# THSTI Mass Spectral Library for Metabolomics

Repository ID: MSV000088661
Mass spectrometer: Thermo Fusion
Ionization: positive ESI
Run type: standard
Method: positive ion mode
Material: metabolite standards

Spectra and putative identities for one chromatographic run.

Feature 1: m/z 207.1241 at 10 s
83.060 693 C4H7N2+
113.010 305
120.019 297
124.087 518 C6H10N3+ (loss of C4H5NO)
148.087 341 C8H10N3+ (loss of C2H5NO)
160.940 293
165.113 999 C8H13N4+ (loss of C2H2O)
182.861 277
189.776 309
Composition C10H15N4O+; not identified further.

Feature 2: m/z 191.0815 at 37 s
118.065 233 C8H8N+ (loss of C2H3NO2)
120.044 298 C7H6NO+ (loss of C3H5NO)
128.049 432 C9H6N+ (loss of CH5NO2)
129.057 319 C9H7N+•
130.065 999 C9H8N+ (loss of CH3NO2)
145.076 575 C9H9N2+ (loss of CH2O2)
146.060 792 C9H8NO+ (loss of CH3NO)
148.039 180 C8H6NO2+ (loss of C2H5N)
173.070 523 C10H9N2O+ (loss of H2O)
174.078 606 C10H10N2O+•
Ion C10H11N2O2+, likely [M+H]+ of C10H10N2O2; structure open.

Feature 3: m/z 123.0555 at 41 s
78.034 55 C5H4N+ (loss of CH3NO)
80.049 581 C5H6N+ (loss of HNCO)
96.044 178 C5H6NO+ (loss of HCN)
123.055 999 C6H7N2O+ (precursor)
Composition C6H7N2O+; not identified further. Class: Pyridines and derivatives.

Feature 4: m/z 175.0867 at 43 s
94.065 40 C6H8N+ (loss of C4H3NO)
103.054 62 C8H7+ (loss of C2H4N2O)
104.049 161 C7H6N+ (loss of C3H5NO)
130.065 965 C9H8N+ (loss of CH3NO)
132.044 999 C8H6NO+ (loss of C2H5N)
157.075 206 C10H9N2+ (loss of H2O)
158.060 512 C10H8NO+ (loss of NH3)
175.086 84 C10H11N2O+ (precursor)
Ion C10H11N2O+, likely [M+H]+ of C10H10N2O; structure open.

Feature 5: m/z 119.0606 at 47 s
68.044 56
78.034 156 C5H4N+ (loss of C2H3N)
79.042 999 C5H5N+•
96.044 308
117.000 64
119.060 333 C7H7N2+ (precursor)
Ion C7H7N2+, likely [M+H]+ of C7H6N2; structure open. Class: Pyridines and derivatives.
Chance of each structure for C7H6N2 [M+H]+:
  2-(2H-azirin-3-yl)pyridine, c1ccc(C2=NC2)nc1 (0.26)
  3H-imidazo[1,5-a]pyridine, C1=NCN2C=CC=CC=12 (0.09)
  5H-Cyclopentapyrazine, C1=Cc2nccnc2C1 (0.06)
  none of these (0.59)

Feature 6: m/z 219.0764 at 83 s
128.049 120 C9H6N+ (loss of C2H5NO3)
131.060 41 C8H7N2+ (loss of C3H4O3)
136.940 358
146.060 999 C9H8NO+ (loss of C2H3NO2)
Ion C11H11N2O3+, likely [M+H]+ of C11H10N2O3; structure open.

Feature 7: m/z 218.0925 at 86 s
118.065 46 C8H8N+
136.940 72
145.076 999 C9H9N2+ (loss of C2H3NO2)
146.059 84 C9H8NO+ (loss of C2H4N2O)
147.055 216 C8H7N2O+ (loss of C3H5NO)
148.812 69
148.821 46
157.076 71 C10H9N2+ (loss of CH3NO2)
173.070 57 C10H9N2O+ (loss of CH3NO)
218.092 104 C11H12N3O2+ (precursor)
Ion C11H12N3O2+, likely [M+H]+ of C11H11N3O2; structure open.

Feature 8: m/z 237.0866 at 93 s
94.065 345 C6H8N+
118.065 409 C8H8N+
120.044 178 C7H6NO+ (piece *c1ccccc1NC=O)
132.044 150 C8H6NO+
136.075 585 C8H10NO+
146.060 999 C9H8NO+ (loss of C2H5NO3)
150.054 130 C8H8NO2+ (piece *C(=O)c1ccccc1NC=O)
174.055 419 C10H8NO2+ (loss of CH5NO2)
192.065 345 C10H10NO3+ (loss of CH3NO)
202.049 132 C11H8NO3+ (loss of H2O + NH3)
C11H12N2O4, seen as [M+H]+. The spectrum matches Formylkynurenine, NC(CC(=O)c1ccccc1NC=O)C(=O)O (MSI level 2).

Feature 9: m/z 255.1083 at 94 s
95.060 68 C5H7N2+
110.071 999 C5H8N3+
156.076 280 C6H10N3O2+ (loss of C4H5NO2)
175.047 52
209.102 61 C9H13N4O2+ (loss of CH2O2)
237.098 49 C10H13N4O3+ (loss of H2O)
255.108 79 C10H15N4O4+ (precursor)
Ion C10H15N4O4+, likely [M+H]+ of C10H14N4O4; structure open.
Chance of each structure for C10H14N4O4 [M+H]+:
  O=CNCCC(=O)NC(Cc1cnc[nH]1)C(=O)O (in silico) (0.18)
  none of these (0.82)

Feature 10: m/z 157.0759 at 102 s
95.049 44
103.054 54 C8H7+ (loss of C2H2N2)
130.065 982 C9H8N+ (loss of HCN)
140.049 162 C10H6N+ (loss of NH3)
157.076 999 C10H9N2+ (precursor)
Ion C10H9N2+, likely [M+H]+ of C10H8N2; structure open.

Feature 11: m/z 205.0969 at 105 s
115.054 78 C9H7+ (loss of C2H6N2O2)
118.065 698 C8H8N+ (piece *c1c[nH]c2ccccc12)
132.081 147 C9H10N+ (piece *Cc1c[nH]c2ccccc12)
142.065 64 C10H8N+ (loss of CH5NO2)
143.073 119 C10H9N+•
144.080 237 C10H10N+ (loss of CH3NO2)
146.060 999 C9H8NO+ (loss of C2H5NO)
159.091 102 C10H11N2+ tryptophan immonium
170.060 86 C11H8NO+ (loss of H2O + NH3)
188.070 799 C11H10NO2+ (loss of NH3)
Tryptophan, C11H12N2O2, [M+H]+, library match (level 2). SMILES NC(Cc1c[nH]c2ccccc12)C(=O)O

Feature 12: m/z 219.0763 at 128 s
68.037 47
74.023 44 C2H4NO2+
84.012 55
118.132 53
128.049 111 C9H6N+ (loss of C2H5NO3)
136.940 303
146.060 999 C9H8NO+ (loss of C2H3NO2)
180.064 46
215.975 52
Ion C11H11N2O3+, likely [M+H]+ of C11H10N2O3; structure open.

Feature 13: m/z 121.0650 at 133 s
57.995 43
77.038 463 C6H5+ (loss of C2H4O)
91.054 667 C7H7+ (loss of CH2O)
93.070 510 C7H9+ (loss of CO)
95.049 909 C6H7O+ (loss of C2H2)
98.136 42
103.054 852 C8H7+ (loss of H2O)
105.045 358
108.024 48
121.065 999 C8H9O+ (precursor)
Composition C8H9O+; not identified further.

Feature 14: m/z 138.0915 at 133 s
77.038 101 C6H5+ (loss of C2H7NO)
91.054 175 C7H7+ (loss of CH5NO)
93.070 195 C7H9+ (loss of CH3NO)
95.049 186 C6H7O+ (loss of C2H5N)
103.054 215 C8H7+ (loss of H2O + NH3)
105.045 65
121.065 999 C8H9O+ (loss of NH3)
Composition C8H12NO+; not identified further.

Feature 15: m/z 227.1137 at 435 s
83.060 48 C4H7N2+ (piece *Cc1c[nH]cn1)
93.045 44 C5H5N2+
95.060 89 C5H7N2+
110.071 999 C5H8N3+ histidine immonium
122.071 121 C6H8N3+
156.076 288 C6H10N3O2+ (piece *NC(Cc1c[nH]cn1)C(=O)O)
164.081 105 C8H10N3O+ (loss of CH5NO2)
181.108 66 C8H13N4O+ (loss of CH2O2)
210.087 161 C9H12N3O3+ (loss of NH3)
227.113 43 C9H15N4O3+ (precursor)
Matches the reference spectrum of Carnosine. Formula C9H14N4O3, ion [M+H]+, structure NCCC(=O)NC(Cc1c[nH]cn1)C(=O)O.

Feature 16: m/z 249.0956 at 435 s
110.071 47 C5H8N3+
112.037 992 C3H7NNaO2+
132.053 133 C5H7N3Na+
160.048 189 C6H7N3NaO+ (loss of C3H7NO2)
178.058 248 C6H9N3NaO2+ (loss of C3H5NO)
232.068 193 C9H11N3NaO3+ (loss of NH3)
249.095 999 C9H14N4NaO3+ (precursor)
Ion C9H14N4NaO3+, likely [M+Na]+ of C9H14N4O3; structure open.
Chance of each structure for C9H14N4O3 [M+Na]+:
  Carnosine, NCCC(=O)NC(Cc1cnc[nH]1)C(=O)O (0.25)
  none of these (0.75)

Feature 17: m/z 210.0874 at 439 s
83.060 85 C4H7N2+
93.045 62 C5H5N2+
95.060 149 C5H7N2+
110.071 999 C5H8N3+
146.071 109 C8H8N3+ (loss of CH2O2 + H2O)
156.076 42 C6H10N3O2+ (loss of C3H2O)
164.081 445 C8H10N3O+ (loss of CH2O2)
210.087 94 C9H12N3O3+ (precursor)
Composition C9H12N3O3+; not identified further. Possibly an in-source product of 15.

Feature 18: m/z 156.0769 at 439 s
68.897 45
83.060 178 C4H7N2+ (loss of C2H3NO2)
93.045 239 C5H5N2+ (loss of CH5NO2)
95.060 115 C5H7N2+ (loss of CH3NO2)
96.080 75
110.071 999 C5H8N3+ (loss of CH2O2)
113.107 198
114.065 56
115.095 62
156.077 63 C6H10N3O2+ (precursor)
Composition C6H10N3O2+; not identified further. Possibly formed in the source.

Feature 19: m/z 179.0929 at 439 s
72.044 320 C3H6NO+
81.045 718 C4H5N2+ (loss of C4H6N2O)
108.055 586 C5H6N3+ (loss of C3H5NO)
109.039 102 C5H5N2O+ (loss of C3H6N2)
110.071 188 C5H8N3+ (loss of C3H3NO)
125.082 103 C5H9N4+ (loss of C3H2O)
137.082 118 C6H9N4+ (loss of C2H2O)
161.081 85 C8H9N4+ (loss of H2O)
162.066 82 C8H8N3O+ (loss of NH3)
179.092 999 C8H11N4O+ (precursor)
Composition C8H11N4O+; not identified further.

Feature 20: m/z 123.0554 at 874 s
80.049 522 C5H6N+ (loss of HNCO)
89.989 31
96.044 184 C5H6NO+ (loss of HCN)
123.055 999 C6H7N2O+ (precursor)
Ion C6H7N2O+, likely [M+H]+ of C6H6N2O; structure open.
Chance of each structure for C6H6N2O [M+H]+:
  Nicotinamide, NC(=O)c1cccnc1 (0.48)
  Isonicotinamide, NC(=O)c1ccncc1 (0.22)
  none of these (0.30)
